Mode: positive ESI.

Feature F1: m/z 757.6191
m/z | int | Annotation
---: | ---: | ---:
757.6194 | 1.000 | C43H86N2O6P+ precursor
184.0732 | 0.304 | C5H15NO4P+
370.3549 | 0.203 | 
369.3505 | 0.163 | C27H45+
704.5668 | 0.054 | 
335.2213 | 0.020 | 
686.5567 | 0.019 | 
722.5791 | 0.018 | 
604.4802 | 0.017 | 
336.2260 | 0.016 | 
Result: Fragments are those of a sphingomyelin. Mass fits SM 38:2;O2, C43H85N2O6P, as [M+H]+. Retention 404 s.

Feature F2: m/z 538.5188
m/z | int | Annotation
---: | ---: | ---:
520.5079 | 1.000 | C34H66NO2+ (loss of H2O)
264.2684 | 0.807 | C18H34N+
538.5156 | 0.180 | C34H68NO3+ precursor
282.2783 | 0.103 | C18H36NO+
502.4941 | 0.096 | 
252.2685 | 0.073 | C17H34N+
Result: Cer 18:1;O2/16:0, C34H67NO3, [M+H]+; ceramide by its class-specific fragments. Retention 413 s.

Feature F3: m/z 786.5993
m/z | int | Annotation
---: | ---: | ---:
786.5939 | 1.000 | C44H85NO8P+ precursor
184.0726 | 0.280 | C5H15NO4P+
784.0731 | 0.114 | 
524.3694 | 0.037 | C26H55NO7P+
125.0001 | 0.032 | C2H6O4P+
184.9612 | 0.028 | 
185.0678 | 0.028 | C8H11NO4+•
185.1678 | 0.023 | 
184.8504 | 0.020 | 
603.5307 | 0.015 | C39H71O4+ (loss of C5H14NO4P)
Result: PC 36:2, C44H84NO8P, [M+H]+; phosphatidylcholine by its class-specific fragments. Retention 413 s.

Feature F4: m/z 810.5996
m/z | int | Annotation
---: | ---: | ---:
810.5950 | 1.000 | C46H85NO8P+ precursor
184.0727 | 0.257 | C5H15NO4P+
807.9974 | 0.067 | 
124.9996 | 0.021 | C2H6O4P+
524.3692 | 0.021 | C26H55NO7P+
184.9620 | 0.018 | 
86.0975 | 0.011 | 
185.0691 | 0.010 | 
Result: [M+H]+ of PC 38:4, C46H84NO8P (rule-based lipid annotation). Retention 414 s.

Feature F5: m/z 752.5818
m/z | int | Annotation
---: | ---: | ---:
369.3512 | 1.000 | C27H45+
752.5793 | 0.745 | C47H78NO6+ precursor
349.2004 | 0.112 | C20H29O5+
735.5541 | 0.094 | C47H75O6+ (loss of NH3)
717.5441 | 0.088 | C47H73O5+ (loss of H2O + NH3)
699.5328 | 0.079 | C47H71O4+ (loss of 2 H2O + NH3)
367.2112 | 0.067 | C20H31O6+
331.1886 | 0.051 | C20H27O4+
Result: Likely formula C47H74O6 ([M+NH4]+, ion C47H78NO6+). Likely class: Steroids and steroid derivatives. Retention 424 s.

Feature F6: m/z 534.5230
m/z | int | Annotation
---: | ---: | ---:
264.2679 | 1.000 | C18H34N+
534.5220 | 0.863 | C35H68NO2+ precursor
282.2779 | 0.192 | C18H36NO+
516.5113 | 0.158 | C35H66NO+ (loss of H2O)
252.2680 | 0.119 | C17H34N+
504.5113 | 0.052 | C34H66NO+ (loss of CH2O)
Result: The ion is C35H68NO2+. Likely class: Sphingolipids. Retention 428 s.

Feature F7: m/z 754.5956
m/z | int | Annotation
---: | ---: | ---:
369.3508 | 1.000 | C27H45+
754.5941 | 0.625 | C47H80NO6+ precursor
719.5547 | 0.113 | 
333.2047 | 0.080 | C20H29O4+
351.2146 | 0.062 | C20H31O5+
701.5424 | 0.049 | 
737.5670 | 0.049 | C47H77O6+ (loss of NH3)
369.2255 | 0.041 | C20H33O6+
Result: Likely formula C47H76O6 ([M+NH4]+, ion C47H80NO6+). Likely class: Steroids and steroid derivatives. Retention 429 s.
Possible structures for C47H76O6 [M+NH4]+ (probability): 9% CCCCCC(C=CC1C2CC(OO2)C1CC=CCCCC(=O)OC1CCC2(C)C(=CCC3C2CCC2(C)C(C(C)CCCC(C)C)CCC32)C1)OO | 8% CCCCCC(O)C=CC1C(=O)CC(O)C1CC(=O)CCCCC(=O)OC1CCC2(C)C(=CCC3C2CCC2(C)C(C(C)CCCC(C)C)CCC32)C1 (in silico) | 6% CCCCCC=CCC(C=CC1C2CC(OO2)C1CCCC(=O)OC1CCC2(C)C(=CCC3C2CCC2(C)C(C(C)CCCC(C)C)CCC32)C1)OO | 4% CCCCCC=CC=CC1CC(C(CC=CCCCC(=O)OC2CCC3(C)C(=CCC4C3CCC3(C)C(C(C)CCCC(C)C)CCC43)C2)OO)OO1 | 73% none of these

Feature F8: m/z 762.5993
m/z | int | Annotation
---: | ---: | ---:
762.5957 | 1.000 | C42H85NO8P+ precursor
184.0732 | 0.363 | C5H15NO4P+
760.1498 | 0.073 | 
124.9998 | 0.026 | C2H6O4P+
510.3541 | 0.024 | C25H53NO7P+
184.9623 | 0.020 | 
492.3421 | 0.015 | C25H51NO6P+
Result: [M+H]+ of PC 34:0, C42H84NO8P (rule-based lipid annotation). Retention 432 s.

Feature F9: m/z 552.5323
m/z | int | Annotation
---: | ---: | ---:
534.5235 | 1.000 | C35H68NO2+ (loss of H2O)
264.2686 | 0.870 | C18H34N+
552.5345 | 0.211 | C35H70NO3+ precursor
516.5120 | 0.148 | C35H66NO+ (loss of 2 H2O)
282.2791 | 0.140 | C18H36NO+
252.2680 | 0.091 | C17H34N+
504.5130 | 0.042 | C34H66NO+ (loss of CH4O2)
Result: Lipid: Cer 18:1;O2/17:0 (C35H69NO3, [M+H]+). Retention 436 s.

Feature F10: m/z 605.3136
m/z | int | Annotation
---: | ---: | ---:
605.3120 | 1.000 | C33H51O6P2+ precursor
279.1143 | 0.363 | C15H20O3P+
335.1772 | 0.332 | C19H28O3P+
271.2055 | 0.177 | C19H27O+
223.0518 | 0.131 | C11H12O3P+
549.2510 | 0.093 | 
297.1250 | 0.077 | 
215.1429 | 0.070 | C15H19O+
493.1892 | 0.069 | 
343.0854 | 0.062 | 
Result: Tentative: Bis (2,4-di-tert-butylphenyl) pentaerythritol diphosphite (C33H50O6P2, [M+H]+), CC(C)(C)c1ccc(OP2OCC3(CO2)COP(Oc2ccc(C(C)(C)C)cc2C(C)(C)C)OC3)c(C(C)(C)C)c1, or a close isomer. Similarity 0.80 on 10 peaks. Retention 439 s.

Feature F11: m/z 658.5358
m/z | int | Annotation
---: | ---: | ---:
658.5348 | 1.000 | C41H72NO5+ precursor
623.5010 | 0.636 | C41H67O4+ (loss of H2O + NH3)
641.5102 | 0.603 | C41H69O5+ (loss of NH3)
339.2893 | 0.544 | C21H39O3+
285.2220 | 0.181 | C20H29O+
369.3515 | 0.178 | C27H45+
337.2736 | 0.160 | C21H37O3+
359.2586 | 0.125 | C23H35O3+
201.1635 | 0.059 | C15H21+
175.1488 | 0.054 | C13H19+
Result: diacylglycerol; DG 18:1_20:5; C41H68O5; [M+NH4]+. Retention 442 s.

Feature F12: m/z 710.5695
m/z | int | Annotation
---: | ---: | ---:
710.5716 | 1.000 | C45H76NO5+ precursor
369.3507 | 0.948 | C27H45+
383.3311 | 0.407 | C27H43O+
693.5452 | 0.325 | C45H73O5+ (loss of NH3)
675.5425 | 0.097 | 
669.2368 | 0.095 | 
325.2007 | 0.068 | C18H29O5+
307.1891 | 0.068 | C18H27O4+
549.4893 | 0.041 | C35H65O4+ (loss of C10H11NO)
Result: Likely formula C45H72O5 ([M+NH4]+, ion C45H76NO5+). Likely class: Steroids and steroid derivatives. Retention 444 s.

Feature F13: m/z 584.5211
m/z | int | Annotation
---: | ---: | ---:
549.4860 | 1.000 | C35H65O4+ (loss of H2O + NH3)
313.2731 | 0.367 | C19H37O3+
584.5240 | 0.347 | C35H70NO5+ precursor
311.2578 | 0.314 | C19H35O3+
339.2891 | 0.146 | C21H39O3+
285.2417 | 0.134 | C17H33O3+
567.5016 | 0.061 | C35H67O5+ (loss of NH3)
Result: Level 3: DG 32:1 | C35H66O5 | [M+NH4]+. Retention 449 s.

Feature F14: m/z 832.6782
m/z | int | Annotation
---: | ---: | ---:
832.6863 | 1.000 | C47H95NO8P+ precursor
184.0724 | 0.132 | C5H15NO4P+
797.6216 | 0.055 | 
575.5013 | 0.031 | 
559.4030 | 0.027 | 
579.5362 | 0.022 | C37H71O4+
577.5167 | 0.021 | C37H69O4+
814.6438 | 0.019 | 
185.0759 | 0.019 | 
779.6147 | 0.014 | 
Result: [M+H]+ of PC 39:0, C47H94NO8P (rule-based lipid annotation). Retention 450 s.

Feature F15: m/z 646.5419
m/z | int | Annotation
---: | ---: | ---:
369.3504 | 1.000 | C27H45+
211.1329 | 0.404 | C12H19O3+
646.5331 | 0.386 | C40H72NO5+ precursor
611.5041 | 0.198 | C40H67O4+ (loss of H2O + NH3)
243.1563 | 0.106 | 
193.1227 | 0.068 | C12H17O2+
628.5211 | 0.062 | 
259.2317 | 0.053 | 
568.4673 | 0.050 | 
579.4647 | 0.045 | 
Result: Likely formula C40H68O5 ([M+NH4]+, ion C40H72NO5+). Retention 451 s.

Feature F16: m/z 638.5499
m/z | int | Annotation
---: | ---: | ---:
369.3501 | 1.000 | C27H45+
638.5463 | 0.945 | C42H72NO3+ precursor
88.1123 | 0.289 | 
621.3058 | 0.238 | 
383.3745 | 0.090 | 
453.1293 | 0.066 | 
578.4680 | 0.055 | 
621.4989 | 0.049 | 
620.4929 | 0.049 | 
335.1773 | 0.048 | 
Result: The ion is C42H72NO3+. Likely class: Steroids and steroid derivatives. Retention 454 s.

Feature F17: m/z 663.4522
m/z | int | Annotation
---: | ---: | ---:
663.4513 | 1.000 | C42H64O4P+ precursor
607.3889 | 0.413 | C38H56O4P+ (loss of C4H8)
495.2647 | 0.399 | C30H40O4P+ (loss of C12H24)
551.3265 | 0.371 | C34H48O4P+ (loss of C8H16)
439.2025 | 0.110 | C26H32O4P+
383.1385 | 0.032 | C22H24O4P+
Result: Putatively Tris(2,4-di-tert-butylphenyl)phosphate (C42H63O4P, [M+H]+): CC(C)(C)c1ccc(OP(=O)(Oc2ccc(C(C)(C)C)cc2C(C)(C)C)Oc2ccc(C(C)(C)C)cc2C(C)(C)C)c(C(C)(C)C)c1. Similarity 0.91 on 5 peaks. Retention 457 s.

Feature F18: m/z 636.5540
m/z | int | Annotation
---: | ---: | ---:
601.5170 | 1.000 | C39H69O4+ (loss of H2O + NH3)
636.5545 | 0.649 | C39H74NO5+ precursor
339.2894 | 0.537 | C21H39O3+
337.2724 | 0.461 | C21H37O3+
619.5247 | 0.244 | 
Result: Lipid: DG 18:1_18:2 (C39H70O5, [M+NH4]+). Retention 462 s.

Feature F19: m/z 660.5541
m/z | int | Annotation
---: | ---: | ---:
660.5508 | 1.000 | C41H74NO5+ precursor
625.5152 | 0.870 | C41H69O4+ (loss of H2O + NH3)
339.2896 | 0.732 | C21H39O3+
369.3495 | 0.707 | C27H45+
643.5295 | 0.502 | C41H71O5+ (loss of NH3)
582.4892 | 0.168 | C38H64NO3+ (loss of C3H10O2)
287.2376 | 0.146 | C20H31O+
361.2711 | 0.133 | 
643.5081 | 0.109 | 
269.2252 | 0.075 | C20H29+
Result: [M+NH4]+ of DG 18:1_20:4, C41H70O5 (rule-based lipid annotation). Retention 462 s.

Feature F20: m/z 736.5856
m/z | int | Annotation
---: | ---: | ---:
369.3515 | 1.000 | C27H45+
736.5823 | 0.730 | C47H78NO5+ precursor
719.5576 | 0.223 | C47H75O5+ (loss of NH3)
575.4998 | 0.210 | C37H67O4+ (loss of C10H11NO)
351.2151 | 0.088 | C20H31O5+
701.5470 | 0.088 | C47H73O4+ (loss of H2O + NH3)
333.2057 | 0.087 | C20H29O4+
463.3025 | 0.075 | 
439.3039 | 0.045 | 
Result: Likely formula C47H74O5 ([M+NH4]+, ion C47H78NO5+). Likely class: Steroids and steroid derivatives. Retention 463 s.

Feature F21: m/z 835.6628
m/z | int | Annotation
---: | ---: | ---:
835.6627 | 1.000 | C47H93N2NaO6P+ precursor
776.5887 | 0.219 | C44H84NNaO6P+ (loss of C3H9N)
652.5963 | 0.117 | 
Result: Lipid SM 42:2;O2 (C47H93N2O6P, [M+Na]+); chains and positions are not fixed. Retention 465 s.

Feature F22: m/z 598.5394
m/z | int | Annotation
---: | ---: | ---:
563.5009 | 1.000 | C36H67O4+ (loss of H2O + NH3)
598.5371 | 0.188 | C36H72NO5+ precursor
339.2878 | 0.111 | C21H39O3+
299.2572 | 0.108 | C18H35O3+
313.2726 | 0.070 | C19H37O3+
325.2731 | 0.058 | C20H37O3+
581.5096 | 0.043 | 
369.3508 | 0.042 | 
Result: Likely formula C36H68O5 ([M+NH4]+, ion C36H72NO5+). Likely class: Glycerolipids. Retention 467 s.

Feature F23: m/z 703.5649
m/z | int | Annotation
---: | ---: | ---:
703.5629 | 1.000 | C47H75O4+ precursor
369.3505 | 0.501 | C27H45+
685.5520 | 0.123 | C47H73O3+ (loss of H2O)
317.2101 | 0.069 | C20H29O3+
335.2216 | 0.068 | C20H31O4+
161.1312 | 0.028 | 
287.2711 | 0.021 | 
Result: The ion is C47H75O4+. Likely class: Steroids and steroid derivatives. Retention 475 s.

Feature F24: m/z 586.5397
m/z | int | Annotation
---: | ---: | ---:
551.5020 | 1.000 | C35H67O4+ (loss of H2O + NH3)
313.2733 | 0.401 | C19H37O3+
586.5363 | 0.134 | C35H72NO5+ precursor
569.5116 | 0.041 | C35H69O5+ (loss of NH3)
Result: Head-group and chain ions give diacylglycerol: DG 16:0_16:0, C35H68O5, [M+NH4]+. Retention 477 s.

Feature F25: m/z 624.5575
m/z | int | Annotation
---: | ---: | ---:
589.5151 | 1.000 | C38H69O4+ (loss of H2O + NH3)
624.5568 | 0.177 | C38H74NO5+ precursor
337.2697 | 0.103 | 
327.2862 | 0.077 | 
325.2731 | 0.053 | C20H37O3+
369.3443 | 0.041 | 
Result: Tentative composition C38H74NO5+. Retention 477 s.

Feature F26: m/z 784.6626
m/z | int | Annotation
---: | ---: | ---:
766.6537 | 1.000 | C46H88NO7+ (loss of H2O)
604.6025 | 0.444 | C40H78NO2+ (loss of C6H12O6)
369.3513 | 0.271 | C27H45+
264.2669 | 0.270 | C18H34N+
577.5164 | 0.198 | C37H69O4+
451.3085 | 0.195 | 
586.5887 | 0.140 | C40H76NO+ (loss of C6H14O7)
184.0733 | 0.137 | C9H12O4+•
749.6217 | 0.130 | 
425.2890 | 0.122 | C24H41O6+
Result: Likely formula C46H89NO8 ([M+H]+, ion C46H90NO8+). Likely class: Sphingolipids. Retention 478 s.

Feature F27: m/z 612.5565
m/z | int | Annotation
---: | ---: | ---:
577.5164 | 1.000 | C37H69O4+ (loss of H2O + NH3)
313.2731 | 0.469 | C19H37O3+
339.2887 | 0.449 | C21H39O3+
612.5526 | 0.263 | C37H74NO5+ precursor
595.5280 | 0.070 | C37H71O5+ (loss of NH3)
Result: DG 16:0_18:1, C37H70O5, [M+NH4]+; diacylglycerol by its class-specific fragments. Retention 480 s.

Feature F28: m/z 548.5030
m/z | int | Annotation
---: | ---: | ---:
475.4127 | 1.000 | C31H55O3+ (loss of C4H11N)
419.3510 | 0.969 | C27H47O3+ (loss of C8H19N)
548.5008 | 0.576 | C35H66NO3+ precursor
149.0596 | 0.513 | C9H9O2+
167.0696 | 0.295 | C9H11O3+
531.4754 | 0.180 | C35H63O3+ (loss of NH3)
107.0495 | 0.170 | C7H7O+
163.1111 | 0.093 | C11H15O+
205.1212 | 0.046 | C13H17O2+
219.1732 | 0.046 | C15H23O+
Result: The ion is C35H66NO3+. Likely class: Fatty Acyls. Retention 489 s.

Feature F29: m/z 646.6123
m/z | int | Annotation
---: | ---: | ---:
628.5996 | 1.000 | C42H78NO2+ (loss of H2O)
646.6111 | 0.332 | C42H80NO3+ precursor
262.2525 | 0.195 | C18H32N+
264.2679 | 0.164 | C18H34N+
610.5782 | 0.052 | 
Result: Likely formula C42H79NO3 ([M+H]+, ion C42H80NO3+). Likely class: Sphingolipids. Retention 490 s.

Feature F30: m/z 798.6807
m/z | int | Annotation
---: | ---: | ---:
780.6689 | 1.000 | C47H90NO7+ (loss of H2O)
465.3552 | 0.641 | 
618.6169 | 0.360 | C41H80NO2+ (loss of C6H12O6)
577.5124 | 0.359 | 
439.3414 | 0.356 | C26H47O5+
391.2841 | 0.347 | C24H39O4+
763.6350 | 0.323 | 
264.2679 | 0.145 | C18H34N+
149.0232 | 0.103 | C8H5O3+
369.3529 | 0.078 | C27H45+
Result: Lipid HexCer 41:1;O2 (C47H91NO8, [M+H]+); chains and positions are not fixed. Retention 493 s.

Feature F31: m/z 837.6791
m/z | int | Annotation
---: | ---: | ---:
837.6791 | 1.000 | C47H95N2NaO6P+ precursor
778.6064 | 0.222 | C44H86NNaO6P+ (loss of C3H9N)
654.6147 | 0.107 | 
Result: Lipid SM 42:1;O2 (C47H95N2O6P, [M+Na]+); chains and positions are not fixed. Retention 496 s.

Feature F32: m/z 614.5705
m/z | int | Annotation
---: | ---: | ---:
579.5318 | 1.000 | C37H71O4+ (loss of H2O + NH3)
341.3038 | 0.245 | C21H41O3+
313.2725 | 0.231 | C19H37O3+
614.5665 | 0.185 | C37H76NO5+ precursor
327.2867 | 0.094 | 
597.5455 | 0.046 | C37H73O5+ (loss of NH3)
Result: diacylglycerol; DG 34:0; C37H72O5; [M+NH4]+. Retention 505 s.

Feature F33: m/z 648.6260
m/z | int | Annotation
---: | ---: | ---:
630.6165 | 1.000 | C42H80NO2+ (loss of H2O)
264.2690 | 0.443 | C18H34N+
648.6257 | 0.267 | C42H82NO3+ precursor
612.6047 | 0.118 | C42H78NO+ (loss of 2 H2O)
282.2790 | 0.060 | C18H36NO+
Result: [M+H]+ of Cer 18:1;O2/24:1, C42H81NO3 (rule-based lipid annotation). Retention 508 s.

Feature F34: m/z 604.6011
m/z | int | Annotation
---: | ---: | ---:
604.6016 | 1.000 | C40H78NO2+ precursor
264.2682 | 0.415 | C18H34N+
586.6060 | 0.061 | 
586.5819 | 0.043 | 
252.2687 | 0.041 | C17H34N+
282.2819 | 0.040 | 
340.3551 | 0.033 | C22H46NO+
574.6127 | 0.030 | 
Result: The ion is C40H78NO2+. Likely class: Sphingolipids. Retention 511 s.

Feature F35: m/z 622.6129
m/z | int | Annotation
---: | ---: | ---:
604.5995 | 1.000 | C40H78NO2+ (loss of H2O)
264.2684 | 0.477 | C18H34N+
622.6071 | 0.246 | C40H80NO3+ precursor
586.5889 | 0.091 | C40H76NO+ (loss of 2 H2O)
282.2775 | 0.061 | C18H36NO+
369.3494 | 0.049 | 
252.2683 | 0.043 | C17H34N+
Result: Cer 18:1;O2/22:0, C40H79NO3, [M+H]+; ceramide by its class-specific fragments. Retention 511 s.

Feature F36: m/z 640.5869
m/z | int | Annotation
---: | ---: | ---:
605.5471 | 1.000 | C39H73O4+ (loss of H2O + NH3)
640.5827 | 0.200 | C39H78NO5+ precursor
341.3031 | 0.173 | C21H41O3+
339.2870 | 0.157 | 
Result: Likely formula C39H74O5 ([M+NH4]+, ion C39H78NO5+). Retention 511 s.

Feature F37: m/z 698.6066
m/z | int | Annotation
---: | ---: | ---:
369.3502 | 1.000 | C27H45+
698.6035 | 0.282 | C45H80NO4+ precursor
663.5688 | 0.136 | C45H75O3+ (loss of H2O + NH3)
295.2267 | 0.109 | C18H31O3+
277.2157 | 0.044 | C18H29O2+
161.1322 | 0.043 | C12H17+
Result: Likely formula C45H76O4 ([M+NH4]+, ion C45H80NO4+). Likely class: Steroids and steroid derivatives. Retention 513 s.

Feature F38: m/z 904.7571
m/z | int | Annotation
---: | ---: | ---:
904.7556 | 1.000 | C55H102NO8+ precursor
869.7210 | 0.508 | C55H97O7+ (loss of H2O + NH3)
613.4825 | 0.343 | 
575.5028 | 0.336 | C37H67O4+
745.5970 | 0.257 | C46H81O7+ (loss of C9H21NO)
589.4823 | 0.210 | C37H65O5+
851.7091 | 0.150 | C55H95O6+ (loss of 2 H2O + NH3)
587.4656 | 0.071 | C37H63O5+
489.3568 | 0.068 | C30H49O5+
615.4935 | 0.063 | 
Result: Likely formula C55H98O8 ([M+NH4]+, ion C55H102NO8+). Likely class: Glycerolipids. Retention 514 s.

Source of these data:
Species: Rattus norvegicus
Study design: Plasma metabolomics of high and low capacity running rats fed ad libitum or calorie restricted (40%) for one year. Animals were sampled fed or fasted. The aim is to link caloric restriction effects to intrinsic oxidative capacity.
Method: reversed phase LC-QTOF
Material: plasma
Feeding state: Fed
Genotype: high capacity runner
Treatment: ad libitum feeding
Time: 52 weeks of diet
Study: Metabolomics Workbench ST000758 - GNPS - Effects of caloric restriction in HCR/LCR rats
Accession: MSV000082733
